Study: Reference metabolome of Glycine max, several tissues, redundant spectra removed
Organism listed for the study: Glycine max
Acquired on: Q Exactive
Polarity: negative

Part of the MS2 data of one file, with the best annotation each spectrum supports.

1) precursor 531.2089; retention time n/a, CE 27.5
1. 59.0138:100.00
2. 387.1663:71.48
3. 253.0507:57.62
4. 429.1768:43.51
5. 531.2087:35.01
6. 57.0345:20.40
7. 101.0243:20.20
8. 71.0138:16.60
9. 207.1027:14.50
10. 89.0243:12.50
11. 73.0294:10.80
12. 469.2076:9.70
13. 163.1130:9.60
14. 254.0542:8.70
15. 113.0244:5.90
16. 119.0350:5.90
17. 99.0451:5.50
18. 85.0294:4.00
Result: Composition C24H35O13-; not identified further.
Annotated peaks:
531.2087: precursor
469.2076: C23H33O10- (loss of CH2O3)
429.1768: C20H29O10-
387.1663: C18H27O9-
253.0507: C15H9O4-
207.1027: C12H15O3-
163.1130: C11H15O-
119.0350: C4H7O4-
113.0244: C5H5O3-
101.0243: C4H5O3-
99.0451: C5H7O2-
89.0243: C3H5O3-
85.0294: C4H5O2-
73.0294: C3H5O2-
71.0138: C3H3O2-
59.0138: C2H3O2-
57.0345: C3H5O-

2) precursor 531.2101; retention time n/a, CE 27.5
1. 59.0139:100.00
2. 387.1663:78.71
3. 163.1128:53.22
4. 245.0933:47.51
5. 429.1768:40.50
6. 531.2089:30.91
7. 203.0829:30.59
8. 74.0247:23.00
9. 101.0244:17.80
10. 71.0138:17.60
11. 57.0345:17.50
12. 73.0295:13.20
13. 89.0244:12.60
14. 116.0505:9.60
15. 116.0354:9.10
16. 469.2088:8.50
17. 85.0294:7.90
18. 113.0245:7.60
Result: Ion C24H35O13-, likely [M-H]- of C24H36O13; structure open.
Annotated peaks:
531.2089: precursor
469.2088: C23H33O10- (loss of CH2O3)
429.1768: C20H29O10-
387.1663: C18H27O9-
163.1128: C11H15O-
113.0245: C5H5O3-
101.0244: C4H5O3-
89.0244: C3H5O3-
85.0294: C4H5O2-
73.0295: C3H5O2-
71.0138: C3H3O2-
59.0139: C2H3O2-
57.0345: C3H5O-

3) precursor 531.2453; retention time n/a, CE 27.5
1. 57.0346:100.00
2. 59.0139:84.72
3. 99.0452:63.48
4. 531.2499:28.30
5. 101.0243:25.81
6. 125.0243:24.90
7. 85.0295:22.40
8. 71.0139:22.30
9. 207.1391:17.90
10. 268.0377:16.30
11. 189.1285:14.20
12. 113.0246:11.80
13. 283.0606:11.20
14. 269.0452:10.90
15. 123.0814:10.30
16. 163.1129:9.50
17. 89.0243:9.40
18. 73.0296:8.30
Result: Ion C25H39O12-, likely [M-H]- of C25H40O12; structure open.
Annotated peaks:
531.2499: precursor
283.0606: C16H11O5-
269.0452: C15H9O5-
268.0377: C15H8O5-•
207.1391: C13H19O2-
189.1285: C13H17O-
163.1129: C11H15O-
125.0243: C6H5O3-
123.0814: C8H11O-
113.0246: C5H5O3-
101.0243: C4H5O3-
99.0452: C5H7O2-
89.0243: C3H5O3-
85.0295: C4H5O2-
73.0296: C3H5O2-
71.0139: C3H3O2-
59.0139: C2H3O2-
57.0346: C3H5O-

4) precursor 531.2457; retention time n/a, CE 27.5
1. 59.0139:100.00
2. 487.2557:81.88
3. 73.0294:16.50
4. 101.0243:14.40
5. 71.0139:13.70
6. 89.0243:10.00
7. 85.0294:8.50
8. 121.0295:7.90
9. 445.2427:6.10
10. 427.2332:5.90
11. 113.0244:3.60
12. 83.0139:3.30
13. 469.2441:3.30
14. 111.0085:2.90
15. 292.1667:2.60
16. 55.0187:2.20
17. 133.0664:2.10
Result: Ion C25H39O12-, likely [M-H]- of C25H40O12; structure open.
Annotated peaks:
487.2557: C24H39O10- (loss of CO2)
445.2427: C22H37O9- (loss of C3H2O3)
427.2332: C22H35O8-
121.0295: C7H5O2-
101.0243: C4H5O3-
89.0243: C3H5O3-
85.0294: C4H5O2-
73.0294: C3H5O2-
71.0139: C3H3O2-
59.0139: C2H3O2-

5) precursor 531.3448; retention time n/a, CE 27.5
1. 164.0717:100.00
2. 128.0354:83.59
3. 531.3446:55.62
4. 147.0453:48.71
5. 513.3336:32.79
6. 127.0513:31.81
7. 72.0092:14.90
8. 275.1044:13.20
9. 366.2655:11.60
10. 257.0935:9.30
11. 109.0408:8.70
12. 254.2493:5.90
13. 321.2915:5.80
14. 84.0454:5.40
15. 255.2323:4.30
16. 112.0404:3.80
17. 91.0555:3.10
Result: Ion C30H47N2O6-, likely [M-H]- of C30H48N2O6; structure open.
Chance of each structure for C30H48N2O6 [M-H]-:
13% CCCCCCCCCCCCCCCC(=O)NC(CCC(=O)O)C(=O)NC(Cc1ccccc1)C(=O)O (in silico)
4% CC(C)CCCCCCCCCCCCC(=O)NC(CCC(=O)O)C(=O)NC(Cc1ccccc1)C(=O)O (in silico)
3% CCCCCCCCCCCCCCCC(=O)NC(CCC(=O)NC(Cc1ccccc1)C(=O)O)C(=O)O (in silico)
80% none of these
Annotated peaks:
531.3446: precursor
513.3336: C30H45N2O5- (loss of H2O)
366.2655: C21H36NO4-
321.2915: C20H37N2O-
275.1044: C14H15N2O4-
257.0935: C14H13N2O3-
255.2323: C16H31O2-
254.2493: C16H32NO-
164.0717: C9H10NO2-
147.0453: C9H7O2-
128.0354: C5H6NO3-
127.0513: C5H7N2O2-
109.0408: C5H5N2O-
84.0454: C4H6NO-
72.0092: C2H2NO2-

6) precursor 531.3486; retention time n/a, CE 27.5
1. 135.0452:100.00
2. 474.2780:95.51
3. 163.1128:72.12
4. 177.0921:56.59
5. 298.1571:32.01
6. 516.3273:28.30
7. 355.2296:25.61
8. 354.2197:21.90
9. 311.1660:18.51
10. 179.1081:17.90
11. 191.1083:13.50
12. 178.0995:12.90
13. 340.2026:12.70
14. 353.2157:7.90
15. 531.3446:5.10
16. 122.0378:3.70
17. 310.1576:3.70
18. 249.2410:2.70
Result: Unassigned.

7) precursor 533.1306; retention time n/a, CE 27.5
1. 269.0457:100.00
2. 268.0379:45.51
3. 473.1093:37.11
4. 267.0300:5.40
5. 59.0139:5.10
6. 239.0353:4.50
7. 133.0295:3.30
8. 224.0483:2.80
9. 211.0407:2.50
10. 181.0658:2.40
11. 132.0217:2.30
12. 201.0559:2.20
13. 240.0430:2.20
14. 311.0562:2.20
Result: Composition C25H25O13-; not identified further.
Annotated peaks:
473.1093: C23H21O11- (loss of C2H4O2)
269.0457: C15H9O5-
268.0379: C15H8O5-•
59.0139: C2H3O2-

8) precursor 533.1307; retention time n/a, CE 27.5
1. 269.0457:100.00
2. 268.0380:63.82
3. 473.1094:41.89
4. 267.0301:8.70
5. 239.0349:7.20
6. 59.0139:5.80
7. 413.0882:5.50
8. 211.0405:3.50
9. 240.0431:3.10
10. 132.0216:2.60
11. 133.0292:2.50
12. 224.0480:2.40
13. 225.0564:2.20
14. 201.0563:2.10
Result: Composition C25H25O13-; not identified further. Likely class: Isoflavonoids.
Annotated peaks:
473.1094: C23H21O11- (loss of C2H4O2)
413.0882: C21H17O9-
269.0457: C15H9O5-
268.0380: C15H8O5-•
59.0139: C2H3O2-

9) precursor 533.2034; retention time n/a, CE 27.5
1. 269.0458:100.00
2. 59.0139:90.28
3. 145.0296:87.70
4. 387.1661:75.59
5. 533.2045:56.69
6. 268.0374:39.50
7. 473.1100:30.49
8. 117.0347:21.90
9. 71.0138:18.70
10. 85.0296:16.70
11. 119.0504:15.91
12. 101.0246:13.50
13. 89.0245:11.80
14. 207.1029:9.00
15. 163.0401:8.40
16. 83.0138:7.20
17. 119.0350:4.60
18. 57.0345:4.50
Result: Ion C27H33O11-, likely [M-H]- of C27H34O11; structure open.
Chance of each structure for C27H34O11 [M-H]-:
16% O=C(O)CC1CCC(=O)C1CC=CCCOC1OC(COC(=O)C=Cc2ccc(O)cc2)C(O)C(O)C1O (in silico)
4% CC(C=CCC1C(=O)CCC1CC(=O)O)OC1OC(COC(=O)C=Cc2ccc(O)cc2)C(O)C(O)C1O (in silico)
80% none of these
Annotated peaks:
533.2045: precursor
387.1661: C18H27O9-
269.0458: C15H9O5-
268.0374: C15H8O5-•
207.1029: C12H15O3-
163.0401: C9H7O3-
145.0296: C9H5O2-
119.0504: C8H7O-
119.0350: C4H7O4-
117.0347: C8H5O-
101.0246: C4H5O3-
89.0245: C3H5O3-
85.0296: C4H5O2-
83.0138: C4H3O2-
71.0138: C3H3O2-
59.0139: C2H3O2-
57.0345: C3H5O-

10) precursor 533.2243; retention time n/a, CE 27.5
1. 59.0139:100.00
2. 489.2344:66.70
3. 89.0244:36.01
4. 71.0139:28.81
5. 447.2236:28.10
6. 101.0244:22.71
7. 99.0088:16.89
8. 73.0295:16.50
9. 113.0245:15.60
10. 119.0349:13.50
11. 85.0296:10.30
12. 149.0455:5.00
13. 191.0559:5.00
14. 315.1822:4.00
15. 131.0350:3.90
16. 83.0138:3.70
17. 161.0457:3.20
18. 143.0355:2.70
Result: Composition C24H37O13-; not identified further.
Annotated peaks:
489.2344: C23H37O11- (loss of CO2)
447.2236: C21H35O10- (loss of C3H2O3)
315.1822: C16H27O6-
191.0559: C7H11O6-
149.0455: C5H9O5-
119.0349: C4H7O4-
113.0245: C5H5O3-
101.0244: C4H5O3-
99.0088: C4H3O3-
89.0244: C3H5O3-
85.0296: C4H5O2-
73.0295: C3H5O2-
71.0139: C3H3O2-
59.0139: C2H3O2-

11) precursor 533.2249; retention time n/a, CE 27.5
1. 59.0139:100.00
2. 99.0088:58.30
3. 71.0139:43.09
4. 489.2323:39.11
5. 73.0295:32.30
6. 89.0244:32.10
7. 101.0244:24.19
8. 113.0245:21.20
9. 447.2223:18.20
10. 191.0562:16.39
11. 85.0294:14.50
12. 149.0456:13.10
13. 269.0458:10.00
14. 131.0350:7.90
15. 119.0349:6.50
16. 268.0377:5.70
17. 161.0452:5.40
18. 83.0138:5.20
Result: Ion C24H37O13-, likely [M-H]- of C24H38O13; structure open.
Annotated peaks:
489.2323: C23H37O11- (loss of CO2)
447.2223: C21H35O10- (loss of C3H2O3)
269.0458: C15H9O5-
191.0562: C7H11O6-
161.0452: C6H9O5-
149.0456: C5H9O5-
131.0350: C5H7O4-
119.0349: C4H7O4-
113.0245: C5H5O3-
101.0244: C4H5O3-
99.0088: C4H3O3-
89.0244: C3H5O3-
85.0294: C4H5O2-
83.0138: C4H3O2-
73.0295: C3H5O2-
71.0139: C3H3O2-
59.0139: C2H3O2-

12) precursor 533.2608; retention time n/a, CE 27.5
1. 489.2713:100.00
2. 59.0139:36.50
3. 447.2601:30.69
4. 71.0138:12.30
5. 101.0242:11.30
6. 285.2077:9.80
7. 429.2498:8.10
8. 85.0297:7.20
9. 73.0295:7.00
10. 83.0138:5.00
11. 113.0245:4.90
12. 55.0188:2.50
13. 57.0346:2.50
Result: Composition C25H41O12-; not identified further.
Annotated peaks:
489.2713: C24H41O10- (loss of CO2)
447.2601: C22H39O9- (loss of C3H2O3)
429.2498: C22H37O8-
285.2077: C16H29O4-
113.0245: C5H5O3-
101.0242: C4H5O3-
85.0297: C4H5O2-
83.0138: C4H3O2-
73.0295: C3H5O2-
71.0138: C3H3O2-
59.0139: C2H3O2-

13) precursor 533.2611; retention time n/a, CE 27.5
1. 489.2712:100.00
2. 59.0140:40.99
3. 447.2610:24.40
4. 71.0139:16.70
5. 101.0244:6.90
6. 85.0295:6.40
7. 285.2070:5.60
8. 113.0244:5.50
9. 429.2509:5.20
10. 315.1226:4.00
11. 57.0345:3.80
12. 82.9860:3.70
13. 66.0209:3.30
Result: Ion C25H41O12-, likely [M-H]- of C25H42O12; structure open.
Annotated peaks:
489.2712: C24H41O10- (loss of CO2)
447.2610: C22H39O9- (loss of C3H2O3)
285.2070: C16H29O4-
113.0244: C5H5O3-
101.0244: C4H5O3-
85.0295: C4H5O2-
71.0139: C3H3O2-
59.0140: C2H3O2-

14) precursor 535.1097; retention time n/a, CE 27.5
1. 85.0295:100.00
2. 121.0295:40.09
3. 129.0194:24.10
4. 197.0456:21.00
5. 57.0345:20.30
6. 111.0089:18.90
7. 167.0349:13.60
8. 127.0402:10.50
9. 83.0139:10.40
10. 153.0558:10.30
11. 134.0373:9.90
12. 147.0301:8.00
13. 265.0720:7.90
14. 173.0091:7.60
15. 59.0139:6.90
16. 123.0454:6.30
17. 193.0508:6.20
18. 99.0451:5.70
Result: Ion C24H23O14-, likely [M-H]- of C24H24O14; structure open.
Annotated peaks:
265.0720: C13H13O6-
197.0456: C9H9O5-
193.0508: C10H9O4-
173.0091: C6H5O6-
167.0349: C8H7O4-
153.0558: C8H9O3-
147.0301: C5H7O5-
129.0194: C5H5O4-
127.0402: C6H7O3-
123.0454: C7H7O2-
121.0295: C7H5O2-
111.0089: C5H3O3-
99.0451: C5H7O2-
85.0295: C4H5O2-
83.0139: C4H3O2-
59.0139: C2H3O2-
57.0345: C3H5O-

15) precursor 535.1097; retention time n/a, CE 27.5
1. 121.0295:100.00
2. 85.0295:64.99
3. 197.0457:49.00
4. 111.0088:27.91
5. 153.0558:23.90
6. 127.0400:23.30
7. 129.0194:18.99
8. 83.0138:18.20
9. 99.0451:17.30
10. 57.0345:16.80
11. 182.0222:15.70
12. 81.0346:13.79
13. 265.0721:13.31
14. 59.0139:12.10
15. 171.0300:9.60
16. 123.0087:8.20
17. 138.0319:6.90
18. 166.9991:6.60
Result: Ion C24H23O14-, likely [M-H]- of C24H24O14; structure open.
Annotated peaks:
265.0721: C13H13O6-
197.0457: C9H9O5-
182.0222: C8H6O5-•
171.0300: C7H7O5-
153.0558: C8H9O3-
129.0194: C5H5O4-
127.0400: C6H7O3-
121.0295: C7H5O2-
111.0088: C5H3O3-
99.0451: C5H7O2-
85.0295: C4H5O2-
83.0138: C4H3O2-
81.0346: C5H5O-
59.0139: C2H3O2-
57.0345: C3H5O-

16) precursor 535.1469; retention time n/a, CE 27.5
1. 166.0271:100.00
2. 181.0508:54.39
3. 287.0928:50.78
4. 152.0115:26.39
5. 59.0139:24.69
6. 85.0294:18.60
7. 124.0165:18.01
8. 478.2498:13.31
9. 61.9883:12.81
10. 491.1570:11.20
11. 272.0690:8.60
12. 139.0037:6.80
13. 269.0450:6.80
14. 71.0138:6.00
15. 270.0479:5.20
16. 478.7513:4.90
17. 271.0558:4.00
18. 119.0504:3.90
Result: Composition C25H27O13-; not identified further.
Annotated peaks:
491.1570: C24H27O11- (loss of CO2)
287.0928: C16H15O5-
269.0450: C15H9O5-
181.0508: C9H9O4-
166.0271: C8H6O4-•
152.0115: C7H4O4-•
124.0165: C6H4O3-•
85.0294: C4H5O2-
71.0138: C3H3O2-
59.0139: C2H3O2-

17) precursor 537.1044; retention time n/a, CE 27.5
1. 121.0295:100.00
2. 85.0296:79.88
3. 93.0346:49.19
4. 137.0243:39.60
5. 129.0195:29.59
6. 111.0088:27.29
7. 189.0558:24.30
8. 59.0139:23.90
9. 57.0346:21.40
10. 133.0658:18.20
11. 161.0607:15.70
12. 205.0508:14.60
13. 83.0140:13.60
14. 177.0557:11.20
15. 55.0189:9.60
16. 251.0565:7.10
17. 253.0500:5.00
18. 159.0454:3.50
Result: Ion C27H21O12-, likely [M-H]- of C27H22O12; structure open.
Annotated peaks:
253.0500: C15H9O4-
251.0565: C12H11O6-
205.0508: C11H9O4-
189.0558: C11H9O3-
177.0557: C10H9O3-
161.0607: C10H9O2-
137.0243: C7H5O3-
133.0658: C9H9O-
129.0195: C5H5O4-
121.0295: C7H5O2-
111.0088: C5H3O3-
93.0346: C6H5O-
85.0296: C4H5O2-
83.0140: C4H3O2-
59.0139: C2H3O2-
57.0346: C3H5O-
55.0189: C3H3O-

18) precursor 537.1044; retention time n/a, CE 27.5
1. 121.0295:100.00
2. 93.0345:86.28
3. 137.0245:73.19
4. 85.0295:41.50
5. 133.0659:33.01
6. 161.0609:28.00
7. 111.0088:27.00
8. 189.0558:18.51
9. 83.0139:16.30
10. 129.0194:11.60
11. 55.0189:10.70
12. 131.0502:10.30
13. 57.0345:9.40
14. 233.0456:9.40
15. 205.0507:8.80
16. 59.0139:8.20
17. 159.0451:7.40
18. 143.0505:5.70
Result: Ion C27H21O12-, likely [M-H]- of C27H22O12; structure open.
Annotated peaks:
233.0456: C12H9O5-
205.0507: C11H9O4-
189.0558: C11H9O3-
161.0609: C10H9O2-
159.0451: C10H7O2-
143.0505: C10H7O-
137.0245: C7H5O3-
133.0659: C9H9O-
131.0502: C9H7O-
129.0194: C5H5O4-
121.0295: C7H5O2-
111.0088: C5H3O3-
93.0345: C6H5O-
85.0295: C4H5O2-
83.0139: C4H3O2-
59.0139: C2H3O2-
57.0345: C3H5O-
55.0189: C3H3O-

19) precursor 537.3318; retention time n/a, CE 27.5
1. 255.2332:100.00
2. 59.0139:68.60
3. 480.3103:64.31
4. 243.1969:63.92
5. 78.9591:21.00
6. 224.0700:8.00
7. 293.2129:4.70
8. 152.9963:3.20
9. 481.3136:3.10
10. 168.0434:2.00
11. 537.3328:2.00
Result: Unknown.

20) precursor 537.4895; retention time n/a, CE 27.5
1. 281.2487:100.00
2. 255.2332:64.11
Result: Composition C34H65O4-; not identified further.
Annotated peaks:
281.2487: C18H33O2-
255.2332: C16H31O2-

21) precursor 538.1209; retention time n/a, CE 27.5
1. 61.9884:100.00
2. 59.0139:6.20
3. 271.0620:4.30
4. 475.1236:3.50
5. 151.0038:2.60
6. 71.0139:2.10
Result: Level 4: C23H24NO14-.
Annotated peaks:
271.0620: C15H11O5-
59.0139: C2H3O2-

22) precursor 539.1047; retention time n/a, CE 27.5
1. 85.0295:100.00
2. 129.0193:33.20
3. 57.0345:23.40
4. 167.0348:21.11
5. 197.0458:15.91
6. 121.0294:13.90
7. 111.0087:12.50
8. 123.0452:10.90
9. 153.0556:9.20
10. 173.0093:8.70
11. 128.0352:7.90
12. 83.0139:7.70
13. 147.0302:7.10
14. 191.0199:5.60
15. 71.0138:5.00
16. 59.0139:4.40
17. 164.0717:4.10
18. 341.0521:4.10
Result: Ion C23H23O15-, likely [M-H]- of C23H24O15; structure open.
Chance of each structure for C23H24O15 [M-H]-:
11% COc1cc(C(=O)OC(C(=O)O)C(O)C(O)C(OC(=O)c2cc(OC)c(O)c(OC)c2)C(=O)O)ccc1O (in silico)
89% none of these
Annotated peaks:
341.0521: C14H13O10-
197.0458: C9H9O5-
191.0199: C6H7O7-
173.0093: C6H5O6-
167.0348: C8H7O4-
153.0556: C8H9O3-
147.0302: C5H7O5-
129.0193: C5H5O4-
123.0452: C7H7O2-
121.0294: C7H5O2-
111.0087: C5H3O3-
85.0295: C4H5O2-
83.0139: C4H3O2-
71.0138: C3H3O2-
59.0139: C2H3O2-
57.0345: C3H5O-

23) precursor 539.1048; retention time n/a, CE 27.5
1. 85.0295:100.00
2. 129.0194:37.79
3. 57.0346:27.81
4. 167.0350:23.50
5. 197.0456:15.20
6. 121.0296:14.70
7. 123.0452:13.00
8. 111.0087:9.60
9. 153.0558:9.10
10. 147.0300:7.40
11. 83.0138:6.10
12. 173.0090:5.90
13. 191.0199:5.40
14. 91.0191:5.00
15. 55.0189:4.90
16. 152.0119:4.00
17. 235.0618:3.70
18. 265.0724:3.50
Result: Ion C23H23O15-, likely [M-H]- of C23H24O15; structure open.
Chance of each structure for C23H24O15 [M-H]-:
11% COc1cc(C(=O)OC(C(=O)O)C(O)C(O)C(OC(=O)c2cc(OC)c(O)c(OC)c2)C(=O)O)ccc1O (in silico)
89% none of these
Annotated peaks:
197.0456: C9H9O5-
191.0199: C6H7O7-
173.0090: C6H5O6-
167.0350: C8H7O4-
153.0558: C8H9O3-
147.0300: C5H7O5-
129.0194: C5H5O4-
123.0452: C7H7O2-
121.0296: C7H5O2-
111.0087: C5H3O3-
85.0295: C4H5O2-
83.0138: C4H3O2-
57.0346: C3H5O-
55.0189: C3H3O-

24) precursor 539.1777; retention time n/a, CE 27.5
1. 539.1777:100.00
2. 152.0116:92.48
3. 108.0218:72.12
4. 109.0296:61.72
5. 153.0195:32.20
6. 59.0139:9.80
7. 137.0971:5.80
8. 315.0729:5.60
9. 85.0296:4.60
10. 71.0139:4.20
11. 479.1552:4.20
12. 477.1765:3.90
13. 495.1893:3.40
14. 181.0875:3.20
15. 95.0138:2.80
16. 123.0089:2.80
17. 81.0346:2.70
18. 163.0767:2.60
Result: Ion C25H31O13-, likely [M-H]- of C25H32O13; structure open.
Annotated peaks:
539.1777: precursor
479.1552: C23H27O11- (loss of C2H4O2)
477.1765: C24H29O10- (loss of CH2O3)
315.0729: C13H15O9-
153.0195: C7H5O4-
152.0116: C7H4O4-•
137.0971: C9H13O-
109.0296: C6H5O2-
108.0218: C6H4O2-•
85.0296: C4H5O2-
71.0139: C3H3O2-
59.0139: C2H3O2-

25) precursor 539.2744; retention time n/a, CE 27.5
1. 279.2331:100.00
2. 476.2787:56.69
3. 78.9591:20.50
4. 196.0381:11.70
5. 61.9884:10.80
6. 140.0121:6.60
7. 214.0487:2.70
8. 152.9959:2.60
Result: Unassigned.

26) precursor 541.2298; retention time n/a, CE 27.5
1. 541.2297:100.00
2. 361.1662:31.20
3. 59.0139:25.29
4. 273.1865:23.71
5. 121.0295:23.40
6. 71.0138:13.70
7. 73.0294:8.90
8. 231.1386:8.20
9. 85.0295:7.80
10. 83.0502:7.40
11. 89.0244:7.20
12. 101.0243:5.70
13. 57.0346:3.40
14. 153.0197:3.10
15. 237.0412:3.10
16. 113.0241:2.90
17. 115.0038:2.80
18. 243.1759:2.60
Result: Best ion formula, uncertain: C26H37O12-.
Annotated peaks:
541.2297: precursor
361.1662: C20H25O6-
273.1865: C18H25O2-
243.1759: C17H23O-
231.1386: C15H19O2-
153.0197: C7H5O4-
121.0295: C7H5O2-
115.0038: C4H3O4-
113.0241: C5H5O3-
101.0243: C4H5O3-
89.0244: C3H5O3-
85.0295: C4H5O2-
83.0502: C5H7O-
73.0294: C3H5O2-
71.0138: C3H3O2-
59.0139: C2H3O2-
57.0346: C3H5O-

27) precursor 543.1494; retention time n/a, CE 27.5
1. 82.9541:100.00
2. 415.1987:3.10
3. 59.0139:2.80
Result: No confident match or formula.

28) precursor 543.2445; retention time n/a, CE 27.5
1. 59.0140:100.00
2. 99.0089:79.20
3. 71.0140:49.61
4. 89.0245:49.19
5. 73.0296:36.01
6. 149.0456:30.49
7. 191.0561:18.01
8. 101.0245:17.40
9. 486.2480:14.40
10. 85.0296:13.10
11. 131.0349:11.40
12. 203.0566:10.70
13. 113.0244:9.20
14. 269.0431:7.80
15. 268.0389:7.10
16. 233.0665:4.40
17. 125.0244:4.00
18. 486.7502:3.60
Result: Composition C26H39O12-; not identified further.
Annotated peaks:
486.2480: C24H38O10-•
233.0665: C9H13O7-
203.0566: C8H11O6-
191.0561: C7H11O6-
149.0456: C5H9O5-
131.0349: C5H7O4-
125.0244: C6H5O3-
113.0244: C5H5O3-
101.0245: C4H5O3-
99.0089: C4H3O3-
89.0245: C3H5O3-
85.0296: C4H5O2-
73.0296: C3H5O2-
71.0140: C3H3O2-
59.0140: C2H3O2-

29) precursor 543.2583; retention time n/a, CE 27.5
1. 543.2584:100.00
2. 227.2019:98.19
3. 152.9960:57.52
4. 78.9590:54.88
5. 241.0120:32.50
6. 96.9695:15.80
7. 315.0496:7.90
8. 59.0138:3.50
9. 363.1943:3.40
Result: LPI 14:0, C23H45O12P, [M-H]-; lysophosphatidylinositol by its class-specific fragments. Branching and the place of the chain on the backbone are not determined.
Annotated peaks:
543.2584: precursor
241.0120: C6H10O8P-
227.2019: C14H27O2-
152.9960: C3H6O5P-
96.9695: H2O4P-
78.9590: O3P-
